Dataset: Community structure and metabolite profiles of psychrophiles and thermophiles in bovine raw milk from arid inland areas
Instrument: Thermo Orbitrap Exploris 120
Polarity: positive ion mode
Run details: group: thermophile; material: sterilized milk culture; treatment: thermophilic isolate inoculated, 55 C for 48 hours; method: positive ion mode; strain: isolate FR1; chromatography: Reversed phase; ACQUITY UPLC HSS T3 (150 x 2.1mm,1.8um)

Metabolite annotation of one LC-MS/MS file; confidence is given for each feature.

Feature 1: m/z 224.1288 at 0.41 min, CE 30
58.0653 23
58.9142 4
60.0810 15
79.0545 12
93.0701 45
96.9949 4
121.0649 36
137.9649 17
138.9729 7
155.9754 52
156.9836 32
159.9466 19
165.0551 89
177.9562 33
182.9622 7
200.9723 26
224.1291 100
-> Composition C12H18NO3+; not identified further. Estimated probability 1.00.
Peak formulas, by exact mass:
224.1291 = C12H18NO3+ (precursor)
165.0551 = C9H9O3+ loss of C3H9N
121.0649 = C8H9O+
93.0701 = C7H9+
79.0545 = C6H7+
60.0810 = C3H10N+
58.0653 = C3H8N+

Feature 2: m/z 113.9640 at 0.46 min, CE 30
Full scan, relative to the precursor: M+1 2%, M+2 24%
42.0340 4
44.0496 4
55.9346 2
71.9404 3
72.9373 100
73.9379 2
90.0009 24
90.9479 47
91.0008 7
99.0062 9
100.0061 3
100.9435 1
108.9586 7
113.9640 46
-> No confident match or formula.

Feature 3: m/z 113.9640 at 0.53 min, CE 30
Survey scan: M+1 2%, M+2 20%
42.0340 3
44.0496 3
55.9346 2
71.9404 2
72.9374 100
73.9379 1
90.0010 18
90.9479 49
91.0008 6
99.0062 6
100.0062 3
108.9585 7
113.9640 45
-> No confident match or formula.

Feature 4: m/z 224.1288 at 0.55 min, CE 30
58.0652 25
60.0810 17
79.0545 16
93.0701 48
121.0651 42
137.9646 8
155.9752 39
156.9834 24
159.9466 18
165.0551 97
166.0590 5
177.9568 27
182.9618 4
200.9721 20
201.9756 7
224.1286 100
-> Composition C12H18NO3+; not identified further. Estimated probability 1.00.
Peak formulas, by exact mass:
224.1286 = C12H18NO3+ (precursor)
165.0551 = C9H9O3+ loss of C3H9N
121.0651 = C8H9O+
93.0701 = C7H9+
79.0545 = C6H7+
60.0810 = C3H10N+
58.0652 = C3H8N+

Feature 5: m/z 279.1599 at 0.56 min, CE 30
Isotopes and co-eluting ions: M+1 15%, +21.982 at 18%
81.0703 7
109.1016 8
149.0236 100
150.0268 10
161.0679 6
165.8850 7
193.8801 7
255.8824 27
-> Likely formula C16H22O4 ([M+H]+, ion C16H23O4+). Class: Benzene and substituted derivatives. Estimated probability 0.92.
Structure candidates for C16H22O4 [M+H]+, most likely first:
Dibutyl phthalate, CCCCOC(=O)c1ccccc1C(=O)OCCCC, p=0.34
something else, p=0.66
Peak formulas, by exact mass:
149.0236 = C8H5O3+
109.1016 = C8H13+
81.0703 = C6H9+

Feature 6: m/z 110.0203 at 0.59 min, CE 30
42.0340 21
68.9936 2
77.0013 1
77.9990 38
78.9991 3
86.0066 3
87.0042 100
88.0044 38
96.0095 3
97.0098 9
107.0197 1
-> No confident match or formula.

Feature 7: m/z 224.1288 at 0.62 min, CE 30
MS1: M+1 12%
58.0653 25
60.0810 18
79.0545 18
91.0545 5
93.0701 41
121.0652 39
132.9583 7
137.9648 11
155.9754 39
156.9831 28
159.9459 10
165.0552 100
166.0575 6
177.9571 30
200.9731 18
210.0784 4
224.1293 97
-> Composition C12H18NO3+; not identified further. Estimated probability 1.00.
Peak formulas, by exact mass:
224.1293 = C12H18NO3+ (precursor)
165.0552 = C9H9O3+ loss of C3H9N
121.0652 = C8H9O+
93.0701 = C7H9+
91.0545 = C7H7+
79.0545 = C6H7+
60.0810 = C3H10N+
58.0653 = C3H8N+

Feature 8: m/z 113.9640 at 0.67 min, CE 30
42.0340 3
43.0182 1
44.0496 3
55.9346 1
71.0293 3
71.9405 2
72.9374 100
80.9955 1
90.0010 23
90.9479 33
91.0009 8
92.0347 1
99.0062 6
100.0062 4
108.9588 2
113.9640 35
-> Unassigned.

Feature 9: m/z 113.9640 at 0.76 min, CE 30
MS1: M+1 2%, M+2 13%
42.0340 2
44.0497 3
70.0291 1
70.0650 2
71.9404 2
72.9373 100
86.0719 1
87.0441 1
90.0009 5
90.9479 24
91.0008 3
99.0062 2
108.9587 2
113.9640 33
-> No confident match or formula.

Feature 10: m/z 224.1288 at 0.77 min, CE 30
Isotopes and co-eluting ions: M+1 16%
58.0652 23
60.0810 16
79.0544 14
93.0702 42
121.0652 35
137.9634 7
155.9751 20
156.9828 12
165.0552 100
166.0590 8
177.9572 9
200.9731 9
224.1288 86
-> Composition C12H18NO3+; not identified further. Estimated probability 1.00.
Peak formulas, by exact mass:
224.1288 = C12H18NO3+ (precursor)
165.0552 = C9H9O3+ loss of C3H9N
121.0652 = C8H9O+
93.0702 = C7H9+
79.0544 = C6H7+
60.0810 = C3H10N+
58.0652 = C3H8N+

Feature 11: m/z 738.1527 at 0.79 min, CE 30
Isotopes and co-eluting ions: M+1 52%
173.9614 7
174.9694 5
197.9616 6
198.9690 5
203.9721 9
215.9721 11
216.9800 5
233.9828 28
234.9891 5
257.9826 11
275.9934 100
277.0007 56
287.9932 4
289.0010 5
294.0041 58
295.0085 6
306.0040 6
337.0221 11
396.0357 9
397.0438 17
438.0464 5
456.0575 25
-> Unknown.

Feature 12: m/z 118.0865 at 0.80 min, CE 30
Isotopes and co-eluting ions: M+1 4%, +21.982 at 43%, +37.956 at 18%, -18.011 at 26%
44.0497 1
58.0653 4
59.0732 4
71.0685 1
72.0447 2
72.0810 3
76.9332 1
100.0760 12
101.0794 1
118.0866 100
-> Composition C5H12NO2+; not identified further. Estimated probability 1.00.
Peak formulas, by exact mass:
118.0866 = C5H12NO2+ (precursor)
100.0760 = C5H10NO+ loss of H2O
72.0810 = C4H10N+ loss of CH2O2
72.0447 = C3H6NO+ loss of C2H6O
58.0653 = C3H8N+ loss of C2H4O2
44.0497 = C2H6N+ loss of C3H6O2

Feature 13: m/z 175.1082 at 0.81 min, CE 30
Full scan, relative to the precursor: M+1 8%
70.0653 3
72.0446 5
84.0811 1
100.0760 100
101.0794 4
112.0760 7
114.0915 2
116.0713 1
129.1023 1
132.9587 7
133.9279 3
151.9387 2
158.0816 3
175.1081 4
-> Likely formula C7H14N2O3 ([M+H]+, ion C7H15N2O3+). Class: Carboxylic acids and derivatives. Estimated probability 0.98.
Structure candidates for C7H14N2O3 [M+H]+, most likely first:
2-(3-acetamidopropylamino)acetic acid, CC(=O)NCCCNCC(=O)O, p=0.37
something else, p=0.63
Peak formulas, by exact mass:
175.1081 = C7H15N2O3+ (precursor)
112.0760 = C6H10NO+ loss of CH5NO2
100.0760 = C5H10NO+ loss of C2H5NO2
72.0446 = C3H6NO+

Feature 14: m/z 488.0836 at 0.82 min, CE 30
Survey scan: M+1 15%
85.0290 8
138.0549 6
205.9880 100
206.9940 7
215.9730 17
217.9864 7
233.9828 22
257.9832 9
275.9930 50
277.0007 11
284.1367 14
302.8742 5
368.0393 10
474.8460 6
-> No annotation.

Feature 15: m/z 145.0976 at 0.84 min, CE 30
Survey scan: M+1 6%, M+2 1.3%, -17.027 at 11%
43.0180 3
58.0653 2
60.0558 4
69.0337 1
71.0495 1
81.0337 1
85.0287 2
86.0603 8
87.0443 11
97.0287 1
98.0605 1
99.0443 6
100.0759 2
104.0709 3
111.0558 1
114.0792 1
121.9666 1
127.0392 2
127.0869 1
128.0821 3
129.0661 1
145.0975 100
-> Likely formula C6H12N2O2 ([M+H]+, ion C6H13N2O2+). Estimated probability 0.84.
Peak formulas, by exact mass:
145.0975 = C6H13N2O2+ (precursor)
129.0661 = C5H9N2O2+ loss of CH4
127.0869 = C6H11N2O+ loss of H2O
111.0558 = C5H7N2O+ loss of CH6O
104.0709 = C4H10NO2+ loss of C2H3N
100.0759 = C5H10NO+ loss of CH3NO
99.0443 = C5H7O2+ loss of CH6N2
98.0605 = C5H8NO+ loss of CH5NO
87.0443 = C4H7O2+ loss of C2H6N2
86.0603 = C4H8NO+ loss of C2H5NO
85.0287 = C4H5O2+ loss of C2H8N2
81.0337 = C5H5O+ loss of CH8N2O
71.0495 = C4H7O+ loss of C2H6N2O
69.0337 = C4H5O+ loss of C2H8N2O
58.0653 = C3H8N+ loss of C3H5NO2
43.0180 = C2H3O+

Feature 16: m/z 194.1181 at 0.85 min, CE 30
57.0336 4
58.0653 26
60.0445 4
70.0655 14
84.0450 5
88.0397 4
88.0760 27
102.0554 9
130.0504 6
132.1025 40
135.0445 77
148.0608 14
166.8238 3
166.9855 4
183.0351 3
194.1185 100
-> Composition C11H16NO2+; not identified further. Estimated probability 0.96.
Structure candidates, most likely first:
(3-carboxyphenyl)methyl-trimethylazanium, C[N+](C)(C)Cc1cccc(C(=O)O)c1 as [M]+, p=0.31
(4-carboxyphenyl)methyl-trimethylazanium, C[N+](C)(C)Cc1ccc(C(=O)O)cc1 as [M]+, p=0.21
1,3-Benzodioxolylbutanamine, CCC(N)Cc1ccc2c(c1)OCO2 as [M+H]+, p=0.07
C[N+](C)(C)Cc1ccccc1C(=O)O as [M]+ (in silico), p=0.03
something else, p=0.38
Peak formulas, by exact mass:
194.1185 = C11H16NO2+ (precursor)
135.0445 = C8H7O2+ loss of C3H9N
102.0554 = C4H8NO2+ loss of C7H8
88.0760 = C4H10NO+
88.0397 = C3H6NO2+
84.0450 = C4H6NO+
70.0655 = C4H8N+
60.0445 = C2H6NO+
58.0653 = C3H8N+
57.0336 = C3H5O+

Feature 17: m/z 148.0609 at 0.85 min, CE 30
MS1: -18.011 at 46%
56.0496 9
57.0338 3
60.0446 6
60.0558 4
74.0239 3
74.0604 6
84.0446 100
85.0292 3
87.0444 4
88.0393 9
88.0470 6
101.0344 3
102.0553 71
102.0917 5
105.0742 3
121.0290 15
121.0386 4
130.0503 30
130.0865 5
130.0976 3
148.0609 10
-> C5H9NO4, [M+H]+: glutamic acid or an isomer (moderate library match). NC(CCC(=O)O)C(=O)O. Class: Organic acids and derivatives / Carboxylic acids and derivatives.
Peak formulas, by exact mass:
148.0609 = C5H10NO4+ (precursor)
130.0503 = C5H8NO3+ loss of H2O
102.0553 = C4H8NO2+ loss of CH2O2
85.0292 = C4H5O2+ loss of CH5NO2
84.0446 = C4H6NO+ loss of CH2O2 + H2O
56.0496 = C3H6N+ loss of C2H4O4

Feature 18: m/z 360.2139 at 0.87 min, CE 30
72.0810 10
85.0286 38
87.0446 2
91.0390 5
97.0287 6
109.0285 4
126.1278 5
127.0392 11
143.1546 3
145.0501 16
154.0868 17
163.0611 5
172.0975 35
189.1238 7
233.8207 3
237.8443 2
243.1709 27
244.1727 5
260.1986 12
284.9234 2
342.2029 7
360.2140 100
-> Composition C16H30N3O6+; not identified further. Class: Carboxylic acids and derivatives. Estimated probability 0.99.
Peak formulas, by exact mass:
360.2140 = C16H30N3O6+ (precursor)
342.2029 = C16H28N3O5+ loss of H2O
260.1986 = C12H26N3O3+
243.1709 = C12H23N2O3+
189.1238 = C8H17N2O3+
172.0975 = C8H14NO3+
163.0611 = C6H11O5+
154.0868 = C8H12NO2+
145.0501 = C6H9O4+
143.1546 = C8H19N2+
127.0392 = C6H7O3+
126.1278 = C8H16N+
109.0285 = C6H5O2+
97.0287 = C5H5O2+
91.0390 = C3H7O3+
87.0446 = C4H7O2+
85.0286 = C4H5O2+
72.0810 = C4H10N+

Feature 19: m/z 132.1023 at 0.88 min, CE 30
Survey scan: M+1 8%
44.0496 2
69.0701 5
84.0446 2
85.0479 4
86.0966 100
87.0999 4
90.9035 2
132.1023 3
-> Composition C6H14NO2+; not identified further. Class: Carboxylic acids and derivatives. Possibly formed in the source. Estimated probability 1.00.
Peak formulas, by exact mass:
132.1023 = C6H14NO2+ (precursor)
86.0966 = C5H12N+ loss of CH2O2
69.0701 = C5H9+ loss of CH5NO2

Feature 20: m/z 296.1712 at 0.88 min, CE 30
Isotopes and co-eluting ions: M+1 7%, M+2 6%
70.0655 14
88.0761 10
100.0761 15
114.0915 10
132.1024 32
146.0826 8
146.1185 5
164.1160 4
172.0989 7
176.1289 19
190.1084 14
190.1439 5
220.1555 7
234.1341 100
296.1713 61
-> Composition C12H26NO7+; not identified further. Class: Carboxylic acids and derivatives. Estimated probability 0.99.
Peak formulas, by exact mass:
296.1713 = C12H26NO7+ (precursor)
234.1341 = C10H20NO5+ loss of C2H6O2
220.1555 = C10H22NO4+ loss of C2H4O3
190.1439 = C9H20NO3+
190.1084 = C8H16NO4+
176.1289 = C8H18NO3+
146.1185 = C7H16NO2+
146.0826 = C6H12NO3+
132.1024 = C6H14NO2+
114.0915 = C6H12NO+
100.0761 = C5H10NO+
88.0761 = C4H10NO+
70.0655 = C4H8N+

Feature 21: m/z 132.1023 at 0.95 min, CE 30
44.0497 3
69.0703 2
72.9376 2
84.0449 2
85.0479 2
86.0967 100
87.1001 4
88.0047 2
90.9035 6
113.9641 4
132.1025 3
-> Likely formula C6H13NO2 ([M+H]+, ion C6H14NO2+). Class: Carboxylic acids and derivatives. Estimated probability 0.97.
Structure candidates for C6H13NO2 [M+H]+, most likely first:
2-(propylamino)propanoic acid, CCCNC(C)C(=O)O, p=0.05
Leucine, CC(C)CC(N)C(=O)O, p=0.05
something else, p=0.90
Peak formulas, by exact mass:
132.1025 = C6H14NO2+ (precursor)
86.0967 = C5H12N+ loss of CH2O2

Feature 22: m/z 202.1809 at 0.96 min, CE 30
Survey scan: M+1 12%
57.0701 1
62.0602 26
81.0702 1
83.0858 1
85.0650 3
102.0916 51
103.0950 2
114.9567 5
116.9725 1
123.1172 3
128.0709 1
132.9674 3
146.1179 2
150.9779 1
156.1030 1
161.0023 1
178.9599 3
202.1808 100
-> C11H23NO2, seen as [M+H]+. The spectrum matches 4-Hydroxy-1-(2-hydroxyethyl)-2,2,6,6-tetramethylpiperidine, CC1(C)CC(O)CC(C)(C)N1CCO (MSI level 2).
Peak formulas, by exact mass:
202.1808 = C11H24NO2+ (precursor)
146.1179 = C7H16NO2+ loss of C4H8
123.1172 = C9H15+ loss of C2H9NO2
102.0916 = C5H12NO+
85.0650 = C5H9O+
83.0858 = C6H11+
81.0702 = C6H9+
62.0602 = C2H8NO+

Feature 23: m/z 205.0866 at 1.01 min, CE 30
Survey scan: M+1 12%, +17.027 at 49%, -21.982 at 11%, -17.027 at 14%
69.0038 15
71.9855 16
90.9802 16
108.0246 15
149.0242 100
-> Composition C12H13O3+; not identified further. Estimated probability 0.91.
Peak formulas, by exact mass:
149.0242 = C8H5O3+ loss of C4H8

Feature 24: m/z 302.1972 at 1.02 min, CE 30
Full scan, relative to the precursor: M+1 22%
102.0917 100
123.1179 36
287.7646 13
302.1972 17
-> Composition C15H28NO5+; not identified further. Estimated probability 0.97.
Structure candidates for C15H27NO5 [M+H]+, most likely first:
CC1(C)CC(OC(=O)CCC(=O)O)CC(C)(C)N1CCO, p=0.25
CCON1C(C)(C)CC(OC(=O)CCC(=O)O)CC1(C)C, p=0.05
something else, p=0.70
Peak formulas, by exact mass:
302.1972 = C15H28NO5+ (precursor)
123.1179 = C9H15+
102.0917 = C5H12NO+

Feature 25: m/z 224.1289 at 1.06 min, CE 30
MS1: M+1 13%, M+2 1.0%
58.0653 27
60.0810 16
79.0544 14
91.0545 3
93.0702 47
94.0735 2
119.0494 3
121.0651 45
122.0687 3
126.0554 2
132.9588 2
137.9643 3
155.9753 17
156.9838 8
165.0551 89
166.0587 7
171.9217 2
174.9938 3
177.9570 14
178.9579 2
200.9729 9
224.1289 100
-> Composition C12H18NO3+; not identified further. Estimated probability 1.00.
Peak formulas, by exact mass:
224.1289 = C12H18NO3+ (precursor)
165.0551 = C9H9O3+ loss of C3H9N
121.0651 = C8H9O+
93.0702 = C7H9+
79.0544 = C6H7+
60.0810 = C3H10N+
58.0653 = C3H8N+
